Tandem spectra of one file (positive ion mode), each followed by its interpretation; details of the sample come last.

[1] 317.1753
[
81.070	73 C6H9+;
83.086	42 C6H11+;
93.070	29 C7H9+;
95.086	61 C7H11+;
97.101	38 C7H13+;
105.070	28 C8H9+;
107.049	100 C7H7O+;
107.086	40 C8H11+;
109.101	65 C8H13+;
119.086	44 C9H11+;
121.102	28 C9H13+;
211.133	37 C12H19O3+;
243.138	29 C16H19O2+ (loss of C3H6O2);
246.230	37;
257.154	28 C17H21O2+ (loss of C2H4O2);
264.241	33;
285.149	35 C18H21O3+ (loss of CH4O);
317.175	74 C19H25O4+ (precursor)
]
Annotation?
Ion formula C19H25O4+; adduct and structure open. Elutes at 561 s.

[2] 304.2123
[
81.070	4 C6H9+;
97.065	4;
109.101	5 C8H13+;
125.060	5 C7H9O2+;
135.117	4;
153.128	24 C10H17O+;
159.117	5 C12H15+;
162.055	5;
163.112	4 C11H15O+;
167.143	4 C11H19O+;
177.128	13 C12H17O+;
187.112	6 C13H15O+;
195.138	5 C12H19O2+;
205.123	25 C13H17O2+ (loss of C2H13NO3);
223.133	39 C13H19O3+ (loss of C2H11NO2);
227.164	4;
241.144	100 C13H21O4+ (loss of C2H9NO);
255.160	35 C14H23O4+ (loss of CH7NO)
]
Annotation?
Likely formula C15H26O5 ([M+NH4]+, ion C15H30NO5+). Elutes at 565 s.

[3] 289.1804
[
85.029	4;
109.065	5 C7H9O+;
109.101	3;
119.086	3;
137.096	8 C9H13O+;
149.096	2;
151.076	100 C9H11O2+;
171.117	2;
173.096	5 C12H13O+;
175.076	34 C11H11O2+;
187.112	3;
189.128	3;
205.123	5 C13H17O2+ (loss of C5H8O);
229.123	2;
231.138	33 C15H19O2+ (loss of C3H6O);
233.118	7 C14H17O3+ (loss of C4H8);
271.169	4 C18H23O2+ (loss of H2O);
289.180	28 C18H25O3+ (precursor)
]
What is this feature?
Ion formula C18H25O3+; adduct and structure open. May be an in-source fragment. Elutes at 565 s.

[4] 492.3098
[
79.055	4;
81.070	4 C6H9+;
86.097	18 C5H12N+;
91.054	4;
93.070	4;
95.086	4 C7H11+;
104.107	63 C5H14NO+;
105.070	10 C8H9+;
107.086	4;
109.065	4;
119.086	5 C9H11+;
125.000	9 C2H6O4P+;
131.085	4 C10H11+;
133.101	4 C10H13+;
149.097	4 C10H13O+;
184.074	100 C5H15NO4P+;
474.298	9 C24H45NO6P+ (loss of H2O);
492.310	10 C24H47NO7P+ (precursor)
]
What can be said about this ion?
Level 3: LPC 16:2 | C24H46NO7P | [M+H]+. The chain is known only by its carbons and double bonds. Elutes at 566 s.

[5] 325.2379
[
79.055	44 C6H7+;
81.070	61 C6H9+;
93.070	84 C7H9+;
95.086	49 C7H11+;
107.086	60 C8H11+;
109.101	33 C8H13+;
119.086	36 C9H11+;
121.101	73 C9H13+;
125.060	50 C7H9O2+;
131.086	45 C10H11+;
133.101	35 C10H13+;
135.117	99 C10H15+;
145.101	37 C11H13+;
147.117	36 C11H15+;
149.133	61 C11H17+;
159.117	48 C12H15+;
215.180	98 C16H23+;
233.190	100 C16H25O+ (loss of C3H8O3)
]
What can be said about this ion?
Ion formula C19H33O4+; adduct and structure open. Elutes at 568 s.

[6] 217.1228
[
79.055	4 C6H7+;
91.054	5 C7H7+;
97.029	34 C5H5O2+;
105.070	7 C8H9+;
107.086	4 C8H11+;
111.044	5 C6H7O2+;
119.086	4 C9H11+ (loss of C5H6O2);
123.044	15 C7H7O2+ (loss of C7H10);
129.070	4 C10H9+ (loss of C4H8O2);
133.101	16 C10H13+ (loss of C4H4O2);
171.117	5 C13H15+ (loss of CH2O2);
173.060	6 C11H9O2+ (loss of C3H8);
174.068	10 C11H10O2+•;
175.076	8 C11H11O2+ (loss of C3H6);
187.076	5 C12H11O2+ (loss of C2H6);
188.084	5 C12H12O2+•;
189.128	6 C13H17O+ (loss of CO);
217.123	100 C14H17O2+ (precursor)
]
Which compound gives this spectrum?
Ion formula C14H17O2+; adduct and structure open. Elutes at 569 s.

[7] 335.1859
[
85.029	44 C4H5O2+;
93.070	16 C7H9+;
105.070	10 C8H9+;
107.085	10 C8H11+;
109.102	15 C8H13+;
119.086	10 C9H11+;
121.101	100 C9H13+;
123.080	9 C8H11O+;
155.070	23 C8H11O3+;
167.070	10 C9H11O3+;
201.091	9 C13H13O2+;
217.123	10 C14H17O2+;
243.139	19 C16H19O2+ (loss of C3H8O3);
275.165	39 C17H23O3+ (loss of C2H4O2);
303.160	11 C18H23O4+ (loss of CH4O);
317.175	11 C19H25O4+ (loss of H2O);
317.212	10;
335.185	20 C19H27O5+ (precursor)
]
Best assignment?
Ion formula C19H27O5+; adduct and structure open. Elutes at 569 s.

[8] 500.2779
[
79.055	28 C6H7+;
81.070	24 C6H9+;
91.054	32 C7H7+;
93.070	30 C7H9+;
95.086	22 C7H11+;
105.070	19 C8H9+;
107.086	16 C8H11+;
117.070	19 C9H9+;
119.086	22 C9H11+;
121.101	12 C9H13+;
129.055	16 C6H9O3+;
129.070	9 C10H9+;
131.086	26 C10H11+;
133.101	14 C10H13+;
145.101	15 C11H13+;
159.117	12 C12H15+;
201.164	10 C15H21+;
359.259	100 C23H35O3+
]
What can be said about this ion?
Lipid: LPE 20:5 (C25H42NO7P, [M+H]+). Double-bond position and branching are not determined. Elutes at 570 s.

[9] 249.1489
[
85.065	16 C5H9O+;
93.070	8 C7H9+;
105.070	9 C8H9+;
107.086	7 C8H11+;
111.044	12 C6H7O2+;
119.086	8 C9H11+;
133.101	14 C10H13+;
135.080	7 C9H11O+;
135.117	8 C10H15+;
139.112	8 C9H15O+;
147.080	7 C10H11O+;
171.117	11 C13H15+ (loss of C2H6O3);
175.112	8 C12H15O+ (loss of C3H6O2);
189.128	36 C13H17O+ (loss of C2H4O2);
203.143	12 C14H19O+ (loss of CH2O2);
213.128	7 C15H17O+ (loss of 2 H2O);
231.138	21 C15H19O2+ (loss of H2O);
249.149	100 C15H21O3+ (precursor)
]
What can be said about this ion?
Ion formula C15H21O3+; adduct and structure open. Elutes at 581 s.

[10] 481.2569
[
79.055	4;
81.070	16 C6H9+;
83.086	5 C6H11+;
91.054	3;
93.070	6 C7H9+;
95.086	18 C7H11+;
97.101	3;
98.984	3;
105.070	3;
107.086	4;
109.101	10 C8H13+;
119.086	3;
121.101	4;
123.117	4 C9H15+;
133.101	5 C10H13+;
135.117	4 C10H15+;
147.117	3;
309.243	100 C19H33O3+
]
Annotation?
Lipid LPG 16:2 (C22H41O9P, [M+H]+); chains and positions are not fixed. Elutes at 586 s.

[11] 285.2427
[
81.070	14 C6H9+;
83.086	6 C6H11+;
85.065	1;
85.101	16 C6H13+;
89.060	5;
95.086	26 C7H11+;
97.101	7 C7H13+;
103.076	4 C5H11O2+;
109.101	13 C8H13+;
111.117	5 C8H15+;
117.091	2 C6H13O2+;
123.117	7 C9H15+;
137.133	3 C10H17+;
193.195	1;
211.206	6 C14H27O+ (loss of C3H6O2);
229.217	10 C14H29O2+ (loss of C3H4O);
235.170	1;
285.243	100 C17H33O3+ (precursor)
]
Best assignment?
Ion formula C17H33O3+; adduct and structure open. Elutes at 599 s.

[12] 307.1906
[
109.065	19 C7H9O+;
109.101	12 C8H13+;
125.060	65 C7H9O2+;
129.055	16 C6H9O3+;
137.096	15 C9H13O+;
145.101	25 C11H13+;
149.096	34 C10H13O+;
151.076	23 C9H11O2+;
152.079	21;
159.081	19 C11H11O+;
165.091	21 C10H13O2+;
177.091	20 C11H13O2+;
191.107	41 C12H15O2+;
215.143	13 C15H19O+ (loss of C3H8O3);
247.170	100 C16H23O2+ (loss of C2H4O2);
261.185	13 C17H25O2+ (loss of CH2O2);
289.181	86 C18H25O3+ (loss of H2O);
307.193	35 C18H27O4+ (precursor)
]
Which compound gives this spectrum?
Ion formula C18H27O4+; adduct and structure open. Elutes at 601 s.

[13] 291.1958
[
85.101	12 C6H13+;
89.060	25;
99.044	15 C5H7O2+;
105.070	11 C8H9+;
107.085	11 C8H11+;
109.101	15 C8H13+;
131.086	17 C10H11+;
135.080	15 C9H11O+;
145.102	11 C11H13+;
149.096	23 C10H13O+;
151.097	13;
163.076	67 C10H11O2+;
189.091	13 C12H13O2+;
191.143	35 C13H19O+;
231.103	11;
259.097	31;
273.185	18 C18H25O2+ (loss of H2O);
291.196	100 C18H27O3+ (precursor)
]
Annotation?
Ion formula C18H27O3+; adduct and structure open. Elutes at 605 s.

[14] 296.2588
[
81.070	34 C6H9+;
93.070	11 C7H9+;
95.086	32 C7H11+;
107.086	10 C8H11+;
109.101	47 C8H13+;
119.086	16 C9H11+;
121.101	10 C9H13+;
123.117	15 C9H15+;
127.112	93 C8H15O+;
135.117	38 C10H15+;
137.096	10 C9H13O+;
153.128	20 C10H17O+;
169.123	52 C10H17O2+;
170.154	10 C10H20NO+;
243.211	9 C18H27+ (loss of 2 H2O + NH3);
261.222	20 C18H29O+ (loss of H2O + NH3);
279.232	100 C18H31O2+ (loss of NH3);
296.260	27 C18H34NO2+ (precursor)
]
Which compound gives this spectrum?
Ion formula C18H34NO2+; adduct and structure open. Elutes at 606 s.

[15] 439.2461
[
81.070	8 C6H9+;
83.086	3;
85.101	8 C6H13+;
95.049	3;
95.086	15 C7H11+;
97.101	4;
98.984	13 H4O4P+;
109.101	8 C8H13+;
111.117	3;
123.117	4;
137.000	4;
155.011	45 C3H8O5P+;
207.139	2;
211.206	5 C14H27O+;
229.217	2;
285.243	100 C17H33O3+;
365.210	2;
421.236	10 C20H38O7P+ (loss of H2O)
]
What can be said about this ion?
Ion formula C20H40O8P+; adduct and structure open. Class: Glycerophospholipids. Elutes at 611 s.

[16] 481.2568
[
79.054	2;
81.070	19 C6H9+;
83.086	6 C6H11+;
91.054	2;
93.070	3;
95.086	20 C7H11+;
97.101	4;
98.984	3;
107.086	2;
109.101	11 C8H13+;
111.044	3;
119.086	3;
121.101	3;
123.117	4 C9H15+;
129.055	3;
133.101	4;
155.010	4;
309.243	100 C19H33O3+
]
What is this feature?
Lipid LPG 16:2 (C22H41O9P, [M+H]+); chains and positions are not fixed. Elutes at 615 s.

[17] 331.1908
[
121.101	4;
149.060	31 C9H9O2+;
149.096	4;
151.076	4;
173.096	2;
177.091	8 C11H13O2+;
189.128	2;
191.107	13 C12H15O2+;
213.128	2;
215.107	2;
229.159	4 C16H21O+;
271.170	100 C18H23O2+ (loss of C2H4O2);
331.191	5 C20H27O4+ (precursor)
]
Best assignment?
Likely formula C20H26O4 ([M+H]+, ion C20H27O4+). Elutes at 617 s.

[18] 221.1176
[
91.891	10;
109.065	8 C7H9O+;
133.101	10 C10H13+ (loss of C3H4O3);
137.060	14 C8H9O2+ (loss of C5H8O);
137.096	6 C9H13O+ (loss of C4H4O2);
139.040	6;
147.117	9 C11H15+ (loss of C2H2O3);
161.096	76 C11H13O+ (loss of C2H4O2);
165.055	96 C9H9O3+ (loss of C4H8);
165.092	7 C10H13O2+ (loss of C3H4O);
169.811	7;
175.112	12 C12H15O+ (loss of CH2O2);
179.107	72 C11H15O2+ (loss of C2H2O);
189.127	7;
203.106	12;
203.143	8;
206.108	8;
221.116	100 C13H17O3+ (precursor)
]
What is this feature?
Ion formula C13H17O3+; adduct and structure open. Elutes at 617 s.

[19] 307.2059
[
81.070	40 C6H9+;
95.049	59 C6H7O+;
105.070	56 C8H9+;
119.086	76 C9H11+;
131.086	41 C10H11+;
133.101	99 C10H13+;
143.086	68 C11H11+;
145.101	48 C11H13+;
157.101	65 C12H13+;
159.117	44 C12H15+;
169.101	42 C13H13+;
171.117	42 C13H15+;
182.109	51 C14H14+•;
183.117	50 C14H15+;
197.133	64 C15H17+;
221.133	44 C17H17+ (loss of C5H10O);
223.149	39 C17H19+ (loss of C5H8O);
307.206	100 C22H27O+ (precursor)
]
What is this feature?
Best ion formula, uncertain: C22H27O+. Elutes at 619 s.

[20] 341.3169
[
81.070	4 C6H9+;
95.086	5 C7H11+;
119.086	3;
121.101	3;
131.086	2;
137.060	13 C8H9O2+;
142.159	31 C9H20N+;
145.102	3;
170.154	32 C10H20NO+;
172.170	38 C10H22NO+;
184.170	4;
212.165	85 C12H22NO2+;
213.143	3;
277.180	11;
295.190	6;
296.296	4;
313.322	100 C19H41N2O+ (loss of CO);
341.318	12 C20H41N2O2+ (precursor)
]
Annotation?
Likely formula C20H40N2O2 ([M+H]+, ion C20H41N2O2+). Elutes at 628 s.

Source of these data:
Source given for the study: Ocean Environmental Samples
MS platform: Q Exactive
Method: Q Exactive
Dataset: 220420 EcoHABMBARI0421 EnvMetabOrbi
Keywords: Ocean
Repository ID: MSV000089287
